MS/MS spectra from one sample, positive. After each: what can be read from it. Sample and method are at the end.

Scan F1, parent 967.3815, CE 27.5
136.0757 93 C8H10NO+
166.0863 135 C9H12NO2+
172.0392 191 C10H6NO2+
190.0497 141 C10H8NO3+
204.0653 317 C11H10NO3+
227.1177 120 C14H15N2O+
269.1284 141 C16H17N2O2+
287.1387 142 C16H19N2O3+
297.1230 91 C17H17N2O3+
325.1181 160 C18H17N2O4+
357.1446 191 C19H21N2O5+
398.1497 175 C24H20N3O3+
399.1575 260 C24H21N3O3+•
416.1599 174 C24H22N3O4+
458.1706 260 C26H24N3O5+
611.2493 999
643.2756 268
773.3013 429
Best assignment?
Likely formula C47H58N4O18 ([M+H]+, ion C47H59N4O18+). Class: Tetrapyrroles and derivatives.

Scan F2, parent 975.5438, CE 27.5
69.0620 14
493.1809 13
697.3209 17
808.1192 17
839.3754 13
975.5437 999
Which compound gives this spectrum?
Unassigned.

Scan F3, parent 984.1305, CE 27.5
69.0342 137 C4H5O+
81.0341 249 C5H5O+
109.0287 143 C6H5O2+
219.0285 80 C11H7O5+
231.0288 217 C12H7O5+
235.0234 146 C11H7O6+
247.0239 110 C12H7O6+
257.0082 92
259.0237 364 C13H7O6+
273.0031 86
275.0186 154 C13H7O7+
276.0264 80
277.0341 975 C13H9O7+
303.0134 999
333.0237 91 C15H9O9+
351.0346 293 C15H11O10+
477.0662 101 C21H17O13+
797.0826 543 C35H25O22+
Identity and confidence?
The ion is C42H34NO27+. Class: Tannins.
Chance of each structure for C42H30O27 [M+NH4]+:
  COC(=O)C(=O)CC1C(=O)OC2C3COC(=O)c4cc(O)c(O)c(O)c4-c4c(cc(O)c(O)c4O)C(=O)OC2C(OC(=O)c2cc(O)c(O)c4c2C1C(=O)O4)C(OC(=O)c1cc(O)c(O)c(O)c1)O3: 8%
  COC(=O)C1(O)C(=O)C2=C3C(=O)OC(C2O)C(C2OC(=O)c4cc(O)c(O)c(O)c4-c4c(cc(O)c(O)c4O)C(=O)OCC2OC(=O)c2cc(O)c(O)c(O)c2)OC(=O)c2cc(O)c(O)c(O)c2C31: 4%
  none of these: 88%

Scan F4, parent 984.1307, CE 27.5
69.0343 120 C4H5O+
81.0342 216 C5H5O+
109.0287 118 C6H5O2+
191.0338 64 C10H7O4+
217.0132 124
219.0287 76 C11H7O5+
231.0287 198 C12H7O5+
235.0238 108 C11H7O6+
245.0081 81
247.0238 91 C12H7O6+
257.0084 92
259.0238 347 C13H7O6+
273.0031 104
275.0186 145 C13H7O7+
277.0342 999 C13H9O7+
303.0134 897
351.0345 228 C15H11O10+
797.0826 392 C35H25O22+
Identity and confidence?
The ion is C42H34NO27+. Class: Tannins.
Chance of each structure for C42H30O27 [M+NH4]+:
  COC(=O)C(=O)CC1C(=O)OC2C3COC(=O)c4cc(O)c(O)c(O)c4-c4c(cc(O)c(O)c4O)C(=O)OC2C(OC(=O)c2cc(O)c(O)c4c2C1C(=O)O4)C(OC(=O)c1cc(O)c(O)c(O)c1)O3: 8%
  COC(=O)C1(O)C(=O)C2=C3C(=O)OC(C2O)C(C2OC(=O)c4cc(O)c(O)c(O)c4-c4c(cc(O)c(O)c4O)C(=O)OCC2OC(=O)c2cc(O)c(O)c(O)c2)OC(=O)c2cc(O)c(O)c(O)c2C31: 4%
  none of these: 88%

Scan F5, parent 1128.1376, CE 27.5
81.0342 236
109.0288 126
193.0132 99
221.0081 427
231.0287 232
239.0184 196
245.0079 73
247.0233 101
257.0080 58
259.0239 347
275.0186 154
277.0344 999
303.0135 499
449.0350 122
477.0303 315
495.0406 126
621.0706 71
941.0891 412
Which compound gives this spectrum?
Unknown.

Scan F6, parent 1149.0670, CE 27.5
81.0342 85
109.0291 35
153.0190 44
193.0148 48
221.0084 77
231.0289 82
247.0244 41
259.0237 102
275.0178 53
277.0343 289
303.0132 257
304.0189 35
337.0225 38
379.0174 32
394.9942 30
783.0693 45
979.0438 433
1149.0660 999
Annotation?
Unknown.

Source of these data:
Organism listed for the study: Triadica sebifera
Instrument: Q Exactive
Data set: Reference metabolome of Triadica sebifera, several tissues, redundant spectra removed
